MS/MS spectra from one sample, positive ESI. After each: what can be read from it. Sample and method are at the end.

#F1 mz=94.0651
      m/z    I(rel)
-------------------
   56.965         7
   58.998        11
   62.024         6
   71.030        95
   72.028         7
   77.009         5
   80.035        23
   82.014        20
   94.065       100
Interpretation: Unassigned. tR 77 s.

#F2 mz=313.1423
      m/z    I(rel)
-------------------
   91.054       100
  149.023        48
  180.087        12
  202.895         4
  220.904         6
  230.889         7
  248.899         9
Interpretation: Benzyl butyl phthalate, CCCCOC(=O)c1ccccc1C(=O)OCc1ccccc1 or a close isomer (C19H20O4, [M+H]+). Likely class: Benzene and substituted derivatives. Confidence 0.97. tR 81 s.
Peak assignments: 149.023: C8H5O3+; 91.054: C7H7+
Structure candidates for C19H20O4 [M+H]+, most likely first: Benzyl butyl phthalate, CCCCOC(=O)c1ccccc1C(=O)OCc1ccccc1 (0.47); something else (0.53)

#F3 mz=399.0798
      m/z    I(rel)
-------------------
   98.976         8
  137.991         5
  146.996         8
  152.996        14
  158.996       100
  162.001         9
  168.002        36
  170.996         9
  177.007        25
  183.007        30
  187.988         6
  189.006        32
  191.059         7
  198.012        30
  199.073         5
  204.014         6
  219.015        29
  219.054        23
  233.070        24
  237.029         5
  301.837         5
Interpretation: No annotation. tR 88 s.

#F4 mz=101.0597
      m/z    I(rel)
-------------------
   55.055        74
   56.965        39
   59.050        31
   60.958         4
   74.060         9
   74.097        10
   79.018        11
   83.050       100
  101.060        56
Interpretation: Likely formula C5H8O2 ([M+H]+, ion C5H9O2+). Confidence 0.99. tR 91 s.
Peak assignments: 101.060: C5H9O2+ precursor; 83.050: C5H7O+ (loss of H2O); 59.050: C3H7O+ (loss of C2H2O); 55.055: C4H7+ (loss of CH2O2)
Structure candidates for C5H8O2 [M+H]+, most likely first: Acetylacetone, CC(=O)CC(C)=O (0.35); 4-Oxopentanal, CC(=O)CCC=O (0.10); Glutaraldehyde, O=CCCCC=O (0.09); something else (0.46)

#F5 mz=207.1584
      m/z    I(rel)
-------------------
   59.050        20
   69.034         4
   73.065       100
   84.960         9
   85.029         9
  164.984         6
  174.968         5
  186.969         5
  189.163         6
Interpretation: Likely formula C10H22O4 ([M+H]+, ion C10H23O4+). Likely class: Organooxygen compounds. Confidence 0.93. tR 93 s.
Peak assignments: 85.029: C4H5O2+; 73.065: C4H9O+; 69.034: C4H5O+; 59.050: C3H7O+
Structure candidates for C10H22O4 [M+H]+, most likely first: COCC(C)OCC(C)OCC(C)O (0.18); 2-[2-(2-methoxypropoxy)propoxy]propan-1-ol, COC(C)COC(C)COC(C)CO (0.04); 1-[2-(2-methoxypropoxy)propoxy]propan-2-ol, COC(C)COC(C)COCC(C)O (0.03); something else (0.75)

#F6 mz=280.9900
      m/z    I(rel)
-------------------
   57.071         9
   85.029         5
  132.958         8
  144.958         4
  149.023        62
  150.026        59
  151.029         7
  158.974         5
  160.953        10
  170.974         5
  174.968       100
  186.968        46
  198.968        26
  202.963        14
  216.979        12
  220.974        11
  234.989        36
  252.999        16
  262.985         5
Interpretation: No confident match or formula. tR 102 s.

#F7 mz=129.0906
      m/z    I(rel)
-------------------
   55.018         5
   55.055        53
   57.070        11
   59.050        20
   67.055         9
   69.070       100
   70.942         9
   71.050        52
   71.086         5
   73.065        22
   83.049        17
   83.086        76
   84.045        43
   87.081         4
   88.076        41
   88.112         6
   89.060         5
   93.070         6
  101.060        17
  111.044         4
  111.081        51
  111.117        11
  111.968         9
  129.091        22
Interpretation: Likely formula C7H12O2 ([M+H]+, ion C7H13O2+). Confidence 0.91. tR 104 s.
Peak assignments: 129.091: C7H13O2+ precursor; 111.081: C7H11O+ (loss of H2O); 101.060: C5H9O2+ (loss of C2H4); 93.070: C7H9+ (loss of 2 H2O); 87.081: C5H11O+ (loss of C2H2O); 83.086: C6H11+ (loss of CH2O2); 83.049: C5H7O+ (loss of C2H6O); 73.065: C4H9O+ (loss of C3H4O); 71.086: C5H11+ (loss of C2H2O2); 71.050: C4H7O+ (loss of C3H6O); 69.070: C5H9+ (loss of C2H4O2); 67.055: C5H7+ (loss of C2H6O2); 59.050: C3H7O+ (loss of C4H6O); 57.070: C4H9+ (loss of C3H4O2); 55.055: C4H7+ (loss of C3H6O2); 55.018: C3H3O+ (loss of C4H10O)

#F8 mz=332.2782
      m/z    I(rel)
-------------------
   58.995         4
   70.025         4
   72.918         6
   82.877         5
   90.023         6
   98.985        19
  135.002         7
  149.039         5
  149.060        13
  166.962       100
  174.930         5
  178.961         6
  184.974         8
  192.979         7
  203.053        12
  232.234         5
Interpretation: No annotation. tR 105 s.

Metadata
Organisms in the study include: Bacteria, Fungi
Acquired on: Q Exactive Plus
This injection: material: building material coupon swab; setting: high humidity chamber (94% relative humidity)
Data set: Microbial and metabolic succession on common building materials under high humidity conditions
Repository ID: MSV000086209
